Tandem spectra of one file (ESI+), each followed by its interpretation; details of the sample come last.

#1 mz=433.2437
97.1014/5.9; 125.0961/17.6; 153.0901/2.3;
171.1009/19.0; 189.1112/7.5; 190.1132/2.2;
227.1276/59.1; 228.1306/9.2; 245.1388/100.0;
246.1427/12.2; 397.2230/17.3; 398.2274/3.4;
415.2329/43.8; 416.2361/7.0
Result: Tentative composition C21H37O9+. RT = 248 s.
Peaks:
  97.1014 = C7H13+
  125.0961 = C8H13O+
  171.1009 = C9H15O3+
  189.1112 = C9H17O4+
  227.1276 = C12H19O4+
  245.1388 = C12H21O5+
  415.2329 = C21H35O8+ loss of H2O

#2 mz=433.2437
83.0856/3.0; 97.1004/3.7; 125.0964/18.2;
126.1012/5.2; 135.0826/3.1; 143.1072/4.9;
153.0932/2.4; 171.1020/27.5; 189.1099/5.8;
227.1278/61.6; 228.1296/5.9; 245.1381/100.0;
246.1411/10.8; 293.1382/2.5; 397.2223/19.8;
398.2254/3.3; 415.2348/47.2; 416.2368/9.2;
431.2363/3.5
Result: Tentative composition C21H37O9+. RT = 248 s.
Peaks:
  125.0964 = C8H13O+
  143.1072 = C8H15O2+
  171.1020 = C9H15O3+
  227.1278 = C12H19O4+
  245.1381 = C12H21O5+
  397.2223 = C21H33O7+ loss of 2 H2O

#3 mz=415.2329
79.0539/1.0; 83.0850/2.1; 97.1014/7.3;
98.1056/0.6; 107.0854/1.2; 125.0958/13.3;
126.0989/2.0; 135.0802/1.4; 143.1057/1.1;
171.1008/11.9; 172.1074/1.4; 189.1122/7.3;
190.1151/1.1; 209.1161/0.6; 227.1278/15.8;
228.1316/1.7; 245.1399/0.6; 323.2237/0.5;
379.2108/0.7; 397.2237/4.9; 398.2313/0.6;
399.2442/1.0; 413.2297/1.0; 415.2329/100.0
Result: The ion is C21H35O8+. RT = 250 s.
Peaks:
  79.0539 = C6H7+
  83.0850 = C6H11+
  97.1014 = C7H13+
  107.0854 = C8H11+
  125.0958 = C8H13O+
  135.0802 = C9H11O+
  143.1057 = C8H15O2+
  171.1008 = C9H15O3+
  189.1122 = C9H17O4+
  227.1278 = C12H19O4+
  379.2108 = C21H31O6+ loss of 2 H2O

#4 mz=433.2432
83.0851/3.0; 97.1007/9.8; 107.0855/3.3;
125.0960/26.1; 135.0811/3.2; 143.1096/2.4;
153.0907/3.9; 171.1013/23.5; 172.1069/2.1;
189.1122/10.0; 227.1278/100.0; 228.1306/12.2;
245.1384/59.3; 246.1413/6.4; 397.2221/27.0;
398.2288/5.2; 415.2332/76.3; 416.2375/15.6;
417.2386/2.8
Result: Tentative composition C21H37O9+. RT = 250 s.
Peaks:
  97.1007 = C7H13+
  125.0960 = C8H13O+
  171.1013 = C9H15O3+
  189.1122 = C9H17O4+
  227.1278 = C12H19O4+
  245.1384 = C12H21O5+
  397.2221 = C21H33O7+ loss of 2 H2O
  415.2332 = C21H35O8+ loss of H2O

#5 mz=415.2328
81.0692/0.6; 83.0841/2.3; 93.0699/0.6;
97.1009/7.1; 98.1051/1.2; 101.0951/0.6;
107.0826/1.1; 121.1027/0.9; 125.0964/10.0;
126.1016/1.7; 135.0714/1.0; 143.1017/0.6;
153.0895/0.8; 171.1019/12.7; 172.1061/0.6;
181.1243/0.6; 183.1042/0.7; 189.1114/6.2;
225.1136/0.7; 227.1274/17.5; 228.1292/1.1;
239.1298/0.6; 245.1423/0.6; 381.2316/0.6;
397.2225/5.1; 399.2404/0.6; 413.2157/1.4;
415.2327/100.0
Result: The ion is C21H35O8+. RT = 251 s.
Peaks:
  97.1009 = C7H13+
  125.0964 = C8H13O+
  171.1019 = C9H15O3+
  189.1114 = C9H17O4+
  227.1274 = C12H19O4+
  397.2225 = C21H33O7+ loss of H2O
  415.2327 = C21H35O8+ precursor

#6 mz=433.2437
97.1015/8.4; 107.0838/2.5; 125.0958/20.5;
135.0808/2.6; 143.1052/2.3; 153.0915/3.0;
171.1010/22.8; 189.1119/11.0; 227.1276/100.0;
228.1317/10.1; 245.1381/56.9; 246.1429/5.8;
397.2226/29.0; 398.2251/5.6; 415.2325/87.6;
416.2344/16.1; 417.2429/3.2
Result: Tentative composition C21H37O9+. RT = 251 s.
Peaks:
  97.1015 = C7H13+
  125.0958 = C8H13O+
  171.1010 = C9H15O3+
  189.1119 = C9H17O4+
  227.1276 = C12H19O4+
  245.1381 = C12H21O5+
  397.2226 = C21H33O7+ loss of 2 H2O
  415.2325 = C21H35O8+ loss of H2O

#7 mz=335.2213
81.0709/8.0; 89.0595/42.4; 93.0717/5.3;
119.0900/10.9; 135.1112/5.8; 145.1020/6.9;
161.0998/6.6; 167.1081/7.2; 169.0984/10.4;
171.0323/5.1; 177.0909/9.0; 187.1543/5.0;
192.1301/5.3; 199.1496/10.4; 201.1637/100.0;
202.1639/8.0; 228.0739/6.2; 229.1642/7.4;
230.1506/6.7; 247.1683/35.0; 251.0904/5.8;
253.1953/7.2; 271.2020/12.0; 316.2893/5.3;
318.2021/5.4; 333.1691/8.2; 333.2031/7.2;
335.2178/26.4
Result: The ion is C20H31O4+. RT = 290 s.
Peaks:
  145.1020 = C11H13+
  177.0909 = C11H13O2+
  201.1637 = C15H21+
  247.1683 = C16H23O2+ loss of C4H8O2
  253.1953 = C19H25+ loss of CH6O4
  335.2178 = C20H31O4+ precursor

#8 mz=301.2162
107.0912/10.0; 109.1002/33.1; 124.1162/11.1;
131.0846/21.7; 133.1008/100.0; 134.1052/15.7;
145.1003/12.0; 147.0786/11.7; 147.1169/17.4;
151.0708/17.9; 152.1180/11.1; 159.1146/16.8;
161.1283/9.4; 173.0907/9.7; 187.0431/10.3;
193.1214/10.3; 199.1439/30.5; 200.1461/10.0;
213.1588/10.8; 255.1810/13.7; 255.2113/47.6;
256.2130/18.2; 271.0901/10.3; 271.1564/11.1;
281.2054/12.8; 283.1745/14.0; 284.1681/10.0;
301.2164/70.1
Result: The ion is C20H29O2+. Class: Prenol lipids. RT = 316 s.
Peaks:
  109.1002 = C8H13+
  131.0846 = C10H11+
  133.1008 = C10H13+
  145.1003 = C11H13+
  147.1169 = C11H15+
  193.1214 = C12H17O2+
  255.2113 = C19H27+ loss of CH2O2
  301.2164 = C20H29O2+ precursor

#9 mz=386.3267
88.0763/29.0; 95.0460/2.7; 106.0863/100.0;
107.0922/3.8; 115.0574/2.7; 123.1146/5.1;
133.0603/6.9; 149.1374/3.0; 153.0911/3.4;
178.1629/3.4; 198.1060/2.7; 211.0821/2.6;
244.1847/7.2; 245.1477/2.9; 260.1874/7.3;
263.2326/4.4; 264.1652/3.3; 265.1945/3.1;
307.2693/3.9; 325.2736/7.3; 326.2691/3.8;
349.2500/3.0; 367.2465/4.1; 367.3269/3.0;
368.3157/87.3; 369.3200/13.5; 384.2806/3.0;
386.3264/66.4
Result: The ion is C22H44NO4+. RT = 341 s.
Peaks:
  88.0763 = C4H10NO+
  106.0863 = C4H12NO2+
  325.2736 = C20H37O3+ loss of C2H7NO
  368.3157 = C22H42NO3+ loss of H2O
  386.3264 = C22H44NO4+ precursor

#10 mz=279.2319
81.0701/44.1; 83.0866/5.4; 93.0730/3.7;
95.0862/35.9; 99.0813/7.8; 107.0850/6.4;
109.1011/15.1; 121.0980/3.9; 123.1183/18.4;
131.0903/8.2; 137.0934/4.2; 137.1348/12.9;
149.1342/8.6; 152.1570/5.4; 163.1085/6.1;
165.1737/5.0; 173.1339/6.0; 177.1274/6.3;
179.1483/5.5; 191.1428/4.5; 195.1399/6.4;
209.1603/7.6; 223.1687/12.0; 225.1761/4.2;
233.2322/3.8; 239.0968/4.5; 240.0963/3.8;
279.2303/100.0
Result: The ion is C18H31O2+. RT = 343 s.
Peaks:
  81.0701 = C6H9+
  95.0862 = C7H11+
  99.0813 = C6H11O+
  107.0850 = C8H11+
  109.1011 = C8H13+
  177.1274 = C12H17O+
  191.1428 = C13H19O+ loss of C5H12O
  223.1687 = C14H23O2+ loss of C4H8
  279.2303 = C18H31O2+ precursor

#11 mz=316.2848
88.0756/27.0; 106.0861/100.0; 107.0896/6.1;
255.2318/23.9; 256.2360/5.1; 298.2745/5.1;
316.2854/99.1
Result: The ion is C18H38NO3+. Class: Fatty Acyls. RT = 346 s.
Peaks:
  88.0756 = C4H10NO+
  106.0861 = C4H12NO2+
  255.2318 = C16H31O2+ loss of C2H7NO
  298.2745 = C18H36NO2+ loss of H2O
  316.2854 = C18H38NO3+ precursor

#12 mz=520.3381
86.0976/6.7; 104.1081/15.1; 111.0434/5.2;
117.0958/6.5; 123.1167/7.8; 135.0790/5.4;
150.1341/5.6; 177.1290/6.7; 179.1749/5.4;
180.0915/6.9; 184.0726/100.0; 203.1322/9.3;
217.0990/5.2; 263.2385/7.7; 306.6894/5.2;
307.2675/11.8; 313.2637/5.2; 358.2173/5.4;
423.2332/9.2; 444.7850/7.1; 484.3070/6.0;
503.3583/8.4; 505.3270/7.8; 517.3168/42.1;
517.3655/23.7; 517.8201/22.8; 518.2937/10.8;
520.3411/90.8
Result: Lipid: LPC 18:2 (C26H50NO7P, [M+H]+). RT = 348 s.
Peaks:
  111.0434 = C6H7O2+
  123.1167 = C9H15+
  184.0726 = C5H15NO4P+
  217.0990 = C10H18O3P+
  520.3411 = C26H51NO7P+ precursor

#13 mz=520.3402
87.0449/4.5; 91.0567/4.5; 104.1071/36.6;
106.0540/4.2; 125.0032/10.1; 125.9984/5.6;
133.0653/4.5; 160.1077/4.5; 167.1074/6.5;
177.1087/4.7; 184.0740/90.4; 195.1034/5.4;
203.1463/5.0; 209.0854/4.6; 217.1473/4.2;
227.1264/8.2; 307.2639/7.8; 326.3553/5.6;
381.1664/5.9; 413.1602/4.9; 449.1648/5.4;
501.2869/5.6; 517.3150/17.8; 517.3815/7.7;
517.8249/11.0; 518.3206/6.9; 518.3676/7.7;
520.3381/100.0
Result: [M+H]+ of LPC 18:2, C26H50NO7P (rule-based lipid annotation). RT = 349 s.
Peaks:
  87.0449 = C4H7O2+
  104.1071 = C5H14NO+
  133.0653 = C9H9O+
  167.1074 = C10H15O2+
  184.0740 = C5H15NO4P+
  520.3381 = C26H51NO7P+ precursor

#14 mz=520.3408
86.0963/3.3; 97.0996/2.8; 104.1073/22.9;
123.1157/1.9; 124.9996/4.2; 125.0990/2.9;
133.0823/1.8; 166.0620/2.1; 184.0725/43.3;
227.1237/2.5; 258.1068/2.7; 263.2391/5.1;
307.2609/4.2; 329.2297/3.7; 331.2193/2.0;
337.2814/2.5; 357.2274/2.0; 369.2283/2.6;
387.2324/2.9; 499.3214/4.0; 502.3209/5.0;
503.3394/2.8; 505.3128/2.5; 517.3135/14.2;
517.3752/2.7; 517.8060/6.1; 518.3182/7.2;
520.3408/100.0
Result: Level 3: LPC 18:2 | C26H50NO7P | [M+H]+. RT = 351 s.
Peaks:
  86.0963 = C5H12N+
  104.1073 = C5H14NO+
  124.9996 = C2H6O4P+
  166.0620 = C5H13NO3P+
  184.0725 = C5H15NO4P+
  520.3408 = C26H51NO7P+ precursor

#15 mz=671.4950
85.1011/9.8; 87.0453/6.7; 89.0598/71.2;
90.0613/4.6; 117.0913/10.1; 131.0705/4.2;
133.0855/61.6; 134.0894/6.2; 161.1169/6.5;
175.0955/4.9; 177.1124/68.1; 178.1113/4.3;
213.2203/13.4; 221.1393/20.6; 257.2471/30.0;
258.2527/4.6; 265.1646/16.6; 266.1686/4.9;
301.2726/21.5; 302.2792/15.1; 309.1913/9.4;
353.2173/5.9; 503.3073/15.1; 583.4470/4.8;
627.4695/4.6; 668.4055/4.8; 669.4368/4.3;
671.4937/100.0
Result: C34H71O12+; most likely C34H70O12 as [M+H]+. No structure assigned. Class: Organooxygen compounds. RT = 382 s.
Peaks:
  85.1011 = C6H13+
  89.0598 = C4H9O2+
  117.0913 = C6H13O2+
  131.0705 = C6H11O3+
  133.0855 = C6H13O3+
  161.1169 = C8H17O3+
  175.0955 = C8H15O4+
  177.1124 = C8H17O4+
  213.2203 = C14H29O+
  257.2471 = C16H33O2+
  265.1646 = C12H25O6+
  301.2726 = C18H37O3+
  309.1913 = C14H29O7+
  353.2173 = C16H33O8+
  671.4937 = C34H71O12+ precursor
Ranked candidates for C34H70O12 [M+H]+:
  CCCCCCCCCCCCOCCOCCOCCOCCOCCOCCOCCOCCOCCOCCOCCO: 45%
  other: 55%

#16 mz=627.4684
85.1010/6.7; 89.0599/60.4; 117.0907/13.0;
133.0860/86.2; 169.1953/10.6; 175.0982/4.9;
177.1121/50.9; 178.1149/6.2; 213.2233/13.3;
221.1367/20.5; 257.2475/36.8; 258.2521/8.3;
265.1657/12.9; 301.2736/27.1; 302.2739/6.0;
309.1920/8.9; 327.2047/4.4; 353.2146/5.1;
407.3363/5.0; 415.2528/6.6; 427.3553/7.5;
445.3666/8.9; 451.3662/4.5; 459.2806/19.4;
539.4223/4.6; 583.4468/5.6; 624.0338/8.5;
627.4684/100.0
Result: C32H67O11+; most likely C32H66O11 as [M+H]+. No structure assigned. Class: Organooxygen compounds. RT = 383 s.
Peaks:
  85.1010 = C6H13+
  89.0599 = C4H9O2+
  117.0907 = C6H13O2+
  133.0860 = C6H13O3+
  169.1953 = C12H25+
  177.1121 = C8H17O4+
  257.2475 = C16H33O2+
  301.2736 = C18H37O3+
  407.3363 = C22H47O6+
  415.2528 = C18H39O10+
  459.2806 = C20H43O11+
  627.4684 = C32H67O11+ precursor
Ranked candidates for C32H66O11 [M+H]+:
  CCCCCCCCCCCCOCCOCCOCCOCCOCCOCCOCCOCCOCCOCCO: 46%
  other: 54%

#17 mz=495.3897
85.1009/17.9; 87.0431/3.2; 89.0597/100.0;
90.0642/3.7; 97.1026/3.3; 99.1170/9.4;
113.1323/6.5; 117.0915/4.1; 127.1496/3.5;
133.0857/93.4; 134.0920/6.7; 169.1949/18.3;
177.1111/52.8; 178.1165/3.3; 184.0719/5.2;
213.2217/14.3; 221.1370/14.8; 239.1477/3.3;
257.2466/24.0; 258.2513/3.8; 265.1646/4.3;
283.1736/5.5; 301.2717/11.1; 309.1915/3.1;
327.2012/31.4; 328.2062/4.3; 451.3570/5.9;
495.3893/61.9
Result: C26H55O8+; most likely C26H54O8 as [M+H]+. No structure assigned. Class: Organooxygen compounds. RT = 385 s.
Peaks:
  85.1009 = C6H13+
  89.0597 = C4H9O2+
  99.1170 = C7H15+
  113.1323 = C8H17+
  117.0915 = C6H13O2+
  133.0857 = C6H13O3+
  169.1949 = C12H25+
  177.1111 = C8H17O4+
  213.2217 = C14H29O+
  257.2466 = C16H33O2+
  265.1646 = C12H25O6+
  327.2012 = C14H31O8+
  495.3893 = C26H55O8+ precursor
Ranked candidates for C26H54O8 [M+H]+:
  Dodecylheptaglycol, CCCCCCCCCCCCOCCOCCOCCOCCOCCOCCOCCO: 48%
  other: 52%

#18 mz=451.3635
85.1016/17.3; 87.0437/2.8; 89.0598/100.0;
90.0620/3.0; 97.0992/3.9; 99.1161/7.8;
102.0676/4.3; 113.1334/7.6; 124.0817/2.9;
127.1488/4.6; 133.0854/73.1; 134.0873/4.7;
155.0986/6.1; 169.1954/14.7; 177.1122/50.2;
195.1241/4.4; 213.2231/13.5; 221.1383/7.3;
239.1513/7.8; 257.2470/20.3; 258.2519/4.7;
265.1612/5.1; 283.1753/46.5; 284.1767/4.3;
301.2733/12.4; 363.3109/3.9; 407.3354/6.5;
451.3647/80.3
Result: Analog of Laureth-5 (CCCCCCCCCCCCOCCOCCOCCOCCOCCO); mass difference +44.0262, +C2H4O. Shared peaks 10, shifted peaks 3. That gives C24H50O7 ([M+H]+). The formula is firmer than the structure. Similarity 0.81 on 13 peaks. RT = 386 s.
Peaks:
  85.1016 = C6H13+
  99.1161 = C7H15+
  113.1334 = C8H17+
  127.1488 = C9H19+
  169.1954 = C12H25+
  283.1753 = C12H27O7+
  407.3354 = C22H47O6+ loss of C2H4O
  451.3647 = C24H51O7+ precursor

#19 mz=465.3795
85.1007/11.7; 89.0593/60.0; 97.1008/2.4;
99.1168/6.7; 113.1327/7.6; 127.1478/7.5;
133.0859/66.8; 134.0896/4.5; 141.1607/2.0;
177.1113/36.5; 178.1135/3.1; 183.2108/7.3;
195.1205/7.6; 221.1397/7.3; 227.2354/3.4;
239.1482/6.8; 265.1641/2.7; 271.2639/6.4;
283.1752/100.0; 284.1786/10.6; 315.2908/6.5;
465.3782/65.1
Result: C25H53O7+; most likely C25H52O7 as [M+H]+. No structure assigned. RT = 393 s.
Peaks:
  85.1007 = C6H13+
  99.1168 = C7H15+
  113.1327 = C8H17+
  127.1478 = C9H19+
  183.2108 = C13H27+
  239.1482 = C10H23O6+
  271.2639 = C17H35O2+
  283.1752 = C12H27O7+
  465.3782 = C25H53O7+ precursor
Ranked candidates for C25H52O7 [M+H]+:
  CCCCCCCCCCCCCOCCOCCOCCOCCOCCOCCO: 34%
  CC(C)CCCCCCCCCCOCCOCCOCCOCCOCCOCCO: 13%
  other: 53%

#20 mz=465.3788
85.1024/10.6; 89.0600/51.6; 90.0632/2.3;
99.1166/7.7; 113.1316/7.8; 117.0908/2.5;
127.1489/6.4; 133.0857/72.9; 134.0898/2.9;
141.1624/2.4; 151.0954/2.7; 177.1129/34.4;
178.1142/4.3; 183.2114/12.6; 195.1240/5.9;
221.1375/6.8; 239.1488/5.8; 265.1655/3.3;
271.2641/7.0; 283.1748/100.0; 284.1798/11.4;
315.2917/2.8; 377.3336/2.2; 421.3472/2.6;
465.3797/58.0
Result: C25H53O7+; most likely C25H52O7 as [M+H]+. No structure assigned. RT = 394 s.
Peaks:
  99.1166 = C7H15+
  113.1316 = C8H17+
  127.1489 = C9H19+
  183.2114 = C13H27+
  239.1488 = C10H23O6+
  283.1748 = C12H27O7+
  465.3797 = C25H53O7+ precursor
Ranked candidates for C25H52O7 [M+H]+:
  CCCCCCCCCCCCCOCCOCCOCCOCCOCCOCCO: 34%
  CC(C)CCCCCCCCCCOCCOCCOCCOCCOCCOCCO: 13%
  other: 53%

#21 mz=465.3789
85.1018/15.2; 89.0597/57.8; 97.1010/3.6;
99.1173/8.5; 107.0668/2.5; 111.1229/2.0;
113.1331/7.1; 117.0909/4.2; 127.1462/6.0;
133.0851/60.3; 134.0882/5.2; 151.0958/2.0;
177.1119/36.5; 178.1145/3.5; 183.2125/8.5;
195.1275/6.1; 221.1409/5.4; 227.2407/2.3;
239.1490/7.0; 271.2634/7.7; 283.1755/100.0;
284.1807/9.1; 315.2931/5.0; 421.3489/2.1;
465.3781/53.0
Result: C25H53O7+; most likely C25H52O7 as [M+H]+. No structure assigned. RT = 395 s.
Peaks:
  85.1018 = C6H13+
  99.1173 = C7H15+
  113.1331 = C8H17+
  117.0909 = C6H13O2+
  239.1490 = C10H23O6+
  271.2634 = C17H35O2+
  283.1755 = C12H27O7+
  465.3781 = C25H53O7+ precursor
Ranked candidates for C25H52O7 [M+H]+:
  CCCCCCCCCCCCCOCCOCCOCCOCCOCCOCCO: 34%
  CC(C)CCCCCCCCCCOCCOCCOCCOCCOCCOCCO: 13%
  other: 53%

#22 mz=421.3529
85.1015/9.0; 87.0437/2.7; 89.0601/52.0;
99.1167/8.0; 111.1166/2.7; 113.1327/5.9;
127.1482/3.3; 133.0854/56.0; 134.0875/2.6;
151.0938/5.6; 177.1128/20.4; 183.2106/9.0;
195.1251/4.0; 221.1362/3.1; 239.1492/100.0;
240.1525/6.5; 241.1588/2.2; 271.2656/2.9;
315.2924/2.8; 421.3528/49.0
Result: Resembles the [M+H]+ spectrum of Laureth-5 (CCCCCCCCCCCCOCCOCCOCCOCCOCCO, m/z 407.3367); the precursor differs by +CH2. (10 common, 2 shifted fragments) Likely C23H48O6, observed as [M+H]+. Suggests one more CH2 (methylated form or homolog). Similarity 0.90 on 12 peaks. RT = 395 s.
Peaks:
  85.1015 = C6H13+
  99.1167 = C7H15+
  111.1166 = C8H15+
  113.1327 = C8H17+
  127.1482 = C9H19+
  183.2106 = C13H27+
  239.1492 = C10H23O6+
  421.3528 = C23H49O6+ precursor
